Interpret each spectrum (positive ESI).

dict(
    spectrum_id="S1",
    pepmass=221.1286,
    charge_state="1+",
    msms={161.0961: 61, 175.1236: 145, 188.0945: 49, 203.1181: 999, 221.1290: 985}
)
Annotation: Likely formula C12H16N2O2 ([M+H]+, ion C12H17N2O2+). Eluted at 187 s.
Peak assignments: 161.0961: C11H13O+; 175.1236: C11H15N2+; 203.1181: C12H15N2O+; 221.1290: C12H17N2O2+ precursor

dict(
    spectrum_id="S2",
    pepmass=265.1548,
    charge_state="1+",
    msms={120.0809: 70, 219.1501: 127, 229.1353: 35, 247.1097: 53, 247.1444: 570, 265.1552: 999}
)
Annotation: Composition C14H21N2O3+; not identified further. Eluted at 188 s.
Peak assignments: 120.0809: C8H10N+; 219.1501: C13H19N2O+; 247.1444: C14H19N2O2+; 265.1552: C14H21N2O3+ precursor

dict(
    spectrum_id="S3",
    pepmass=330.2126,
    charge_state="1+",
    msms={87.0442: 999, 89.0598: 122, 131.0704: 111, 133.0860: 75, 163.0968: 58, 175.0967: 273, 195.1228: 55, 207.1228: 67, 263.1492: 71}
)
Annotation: Composition C13H32NO8+; not identified further. Another ion of the same compound would help confirm this. Eluted at 188 s.
Peak assignments: 87.0442: C4H7O2+; 89.0598: C4H9O2+; 131.0704: C6H11O3+; 133.0860: C6H13O3+; 163.0968: C7H15O4+; 175.0967: C8H15O4+; 195.1228: C8H19O5+; 263.1492: C12H23O6+

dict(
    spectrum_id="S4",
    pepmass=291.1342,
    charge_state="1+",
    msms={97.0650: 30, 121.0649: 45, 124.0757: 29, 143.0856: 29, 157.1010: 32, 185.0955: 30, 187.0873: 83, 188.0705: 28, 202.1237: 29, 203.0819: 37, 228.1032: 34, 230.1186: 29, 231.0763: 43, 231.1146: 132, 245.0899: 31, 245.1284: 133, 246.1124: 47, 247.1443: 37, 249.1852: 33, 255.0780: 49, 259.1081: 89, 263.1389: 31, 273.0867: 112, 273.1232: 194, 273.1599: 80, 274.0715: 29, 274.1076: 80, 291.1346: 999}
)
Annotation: Composition C15H19N2O4+; not identified further. Eluted at 192 s.
Peak assignments: 97.0650: C6H9O+; 121.0649: C8H9O+; 124.0757: C7H10NO+; 143.0856: C11H11+; 157.1010: C12H13+; 185.0955: C13H13O+; 187.0873: C11H11N2O+; 188.0705: C11H10NO2+; 202.1237: C13H16NO+; 203.0819: C11H11N2O2+; 230.1186: C14H16NO2+; 231.0763: C12H11N2O3+; 245.1284: C14H17N2O2+; 246.1124: C14H16NO3+; 247.1443: C14H19N2O2+; 259.1081: C14H15N2O3+; 263.1389: C14H19N2O3+; 273.1232: C15H17N2O3+; 274.1076: C15H16NO4+; 291.1346: C15H19N2O4+ precursor

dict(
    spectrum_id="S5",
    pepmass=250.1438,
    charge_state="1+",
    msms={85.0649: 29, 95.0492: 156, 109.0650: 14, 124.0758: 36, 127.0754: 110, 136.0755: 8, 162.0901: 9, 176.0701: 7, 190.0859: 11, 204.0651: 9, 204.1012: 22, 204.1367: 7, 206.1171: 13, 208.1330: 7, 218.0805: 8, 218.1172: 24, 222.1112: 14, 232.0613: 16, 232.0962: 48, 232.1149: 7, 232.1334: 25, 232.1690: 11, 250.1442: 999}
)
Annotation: Composition C14H20NO3+; not identified further. Eluted at 194 s.
Peak assignments: 85.0649: C5H9O+; 95.0492: C6H7O+; 109.0650: C7H9O+; 124.0758: C7H10NO+; 127.0754: C7H11O2+; 136.0755: C8H10NO+; 176.0701: C10H10NO2+; 190.0859: C11H12NO2+; 204.1012: C12H14NO2+; 206.1171: C12H16NO2+; 208.1330: C12H18NO2+; 218.1172: C13H16NO2+; 232.1334: C14H18NO2+; 250.1442: C14H20NO3+ precursor

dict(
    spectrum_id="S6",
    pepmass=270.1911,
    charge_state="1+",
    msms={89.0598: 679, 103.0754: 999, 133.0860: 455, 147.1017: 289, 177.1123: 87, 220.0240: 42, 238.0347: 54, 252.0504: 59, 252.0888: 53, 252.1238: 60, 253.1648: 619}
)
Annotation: Best structure, with high confidence: 2,5,8,11,14-Pentaoxahexadecan-16-ol, COCCOCCOCCOCCOCCO (C11H24O6, [M+NH4]+). Likely class: Organooxygen compounds. Eluted at 194 s.
Ranked candidates for C11H24O6 [M+NH4]+: 2,5,8,11,14-Pentaoxahexadecan-16-ol, COCCOCCOCCOCCOCCO (0.94); not listed (0.06)
Peak assignments: 89.0598: C4H9O2+; 103.0754: C5H11O2+ (piece *CCOCCOC); 133.0860: C6H13O3+; 147.1017: C7H15O3+ (piece *CCOCCOCCOC); 177.1123: C8H17O4+; 253.1648: C11H25O6+

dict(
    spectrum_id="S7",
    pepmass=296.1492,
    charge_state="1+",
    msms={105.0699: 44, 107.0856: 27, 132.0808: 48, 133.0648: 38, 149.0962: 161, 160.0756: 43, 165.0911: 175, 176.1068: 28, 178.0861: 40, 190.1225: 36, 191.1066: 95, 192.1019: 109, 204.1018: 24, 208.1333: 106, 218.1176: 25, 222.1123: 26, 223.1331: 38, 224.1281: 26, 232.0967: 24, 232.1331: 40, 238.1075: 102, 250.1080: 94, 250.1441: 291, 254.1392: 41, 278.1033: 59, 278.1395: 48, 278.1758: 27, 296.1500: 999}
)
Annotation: Likely formula C15H21NO5 ([M+H]+, ion C15H22NO5+). Eluted at 195 s.
Peak assignments: 105.0699: C8H9+; 107.0856: C8H11+; 132.0808: C9H10N+; 133.0648: C9H9O+; 149.0962: C10H13O+; 160.0756: C10H10NO+; 165.0911: C10H13O2+; 176.1068: C11H14NO+; 178.0861: C10H12NO2+; 190.1225: C12H16NO+; 191.1066: C12H15O2+; 192.1019: C11H14NO2+; 204.1018: C12H14NO2+; 208.1333: C12H18NO2+; 218.1176: C13H16NO2+; 222.1123: C12H16NO3+; 223.1331: C13H19O3+; 224.1281: C12H18NO3+; 232.0967: C13H14NO3+; 232.1331: C14H18NO2+; 238.1075: C12H16NO4+; 250.1080: C13H16NO4+; 250.1441: C14H20NO3+; 254.1392: C13H20NO4+; 278.1395: C15H20NO4+; 296.1500: C15H22NO5+ precursor

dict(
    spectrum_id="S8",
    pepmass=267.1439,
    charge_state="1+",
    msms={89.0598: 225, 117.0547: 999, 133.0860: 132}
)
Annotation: Likely formula C11H22O7 ([M+H]+, ion C11H23O7+). Likely class: Carboxylic acids and derivatives. Eluted at 197 s.
Ranked candidates for C11H22O7 [M+H]+: COC(=O)COCCOCCOCCOCCO (0.37); not listed (0.63)
Peak assignments: 89.0598: C4H9O2+; 117.0547: C5H9O3+; 133.0860: C6H13O3+

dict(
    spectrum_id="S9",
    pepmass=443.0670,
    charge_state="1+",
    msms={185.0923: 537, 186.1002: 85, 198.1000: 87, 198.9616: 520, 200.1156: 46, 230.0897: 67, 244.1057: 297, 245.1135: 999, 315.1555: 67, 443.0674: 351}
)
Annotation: No confident match or formula. Eluted at 199 s.

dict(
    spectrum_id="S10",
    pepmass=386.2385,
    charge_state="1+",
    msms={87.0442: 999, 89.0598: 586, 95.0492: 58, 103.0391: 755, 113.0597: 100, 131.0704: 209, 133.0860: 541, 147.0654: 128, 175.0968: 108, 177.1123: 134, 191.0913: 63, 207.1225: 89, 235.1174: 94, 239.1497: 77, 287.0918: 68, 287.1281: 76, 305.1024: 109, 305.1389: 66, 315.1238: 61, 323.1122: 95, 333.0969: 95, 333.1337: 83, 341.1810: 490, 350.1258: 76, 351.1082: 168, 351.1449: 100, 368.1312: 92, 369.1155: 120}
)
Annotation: Likely formula C16H32O9 ([M+NH4]+, ion C16H36NO9+). Eluted at 199 s.
Ranked candidates for C16H32O9 [M+NH4]+: CCOC(=O)COCCOCCOCCOCCOCCOCCO (0.16); not listed (0.84)
Peak assignments: 87.0442: C4H7O2+; 89.0598: C4H9O2+; 95.0492: C6H7O+; 103.0391: C4H7O3+; 113.0597: C6H9O2+; 131.0704: C6H11O3+; 133.0860: C6H13O3+; 147.0654: C6H11O4+; 175.0968: C8H15O4+; 177.1123: C8H17O4+; 191.0913: C8H15O5+; 207.1225: C9H19O5+; 239.1497: C10H23O6+; 341.1810: C14H29O9+

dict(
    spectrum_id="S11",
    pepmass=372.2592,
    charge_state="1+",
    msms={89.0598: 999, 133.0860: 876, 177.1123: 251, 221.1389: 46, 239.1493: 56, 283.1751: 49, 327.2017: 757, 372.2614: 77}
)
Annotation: Likely formula C16H34O8 ([M+NH4]+, ion C16H38NO8+). Likely class: Organooxygen compounds. Eluted at 200 s.
Ranked candidates for C16H34O8 [M+NH4]+: CCOCCOCCOCCOCCOCCOCCOCCO (0.20); not listed (0.80)
Peak assignments: 89.0598: C4H9O2+; 133.0860: C6H13O3+; 177.1123: C8H17O4+; 239.1493: C10H23O6+; 283.1751: C12H27O7+; 327.2017: C14H31O8+; 372.2614: C16H38NO8+ precursor

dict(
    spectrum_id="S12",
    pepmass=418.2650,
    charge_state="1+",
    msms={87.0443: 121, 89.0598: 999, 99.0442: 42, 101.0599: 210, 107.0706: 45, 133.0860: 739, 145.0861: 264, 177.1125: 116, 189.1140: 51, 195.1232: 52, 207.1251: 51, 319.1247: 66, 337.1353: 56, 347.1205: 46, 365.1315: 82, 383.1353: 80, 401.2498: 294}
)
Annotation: Likely formula C17H36O10 ([M+NH4]+, ion C17H40NO10+). Eluted at 201 s.
Peak assignments: 87.0443: C4H7O2+; 89.0598: C4H9O2+; 99.0442: C5H7O2+; 101.0599: C5H9O2+; 107.0706: C4H11O3+; 133.0860: C6H13O3+; 145.0861: C7H13O3+; 177.1125: C8H17O4+; 195.1232: C8H19O5+

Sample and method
Source given for the study: environmental samples
Instrument: Q Exactive
Preparation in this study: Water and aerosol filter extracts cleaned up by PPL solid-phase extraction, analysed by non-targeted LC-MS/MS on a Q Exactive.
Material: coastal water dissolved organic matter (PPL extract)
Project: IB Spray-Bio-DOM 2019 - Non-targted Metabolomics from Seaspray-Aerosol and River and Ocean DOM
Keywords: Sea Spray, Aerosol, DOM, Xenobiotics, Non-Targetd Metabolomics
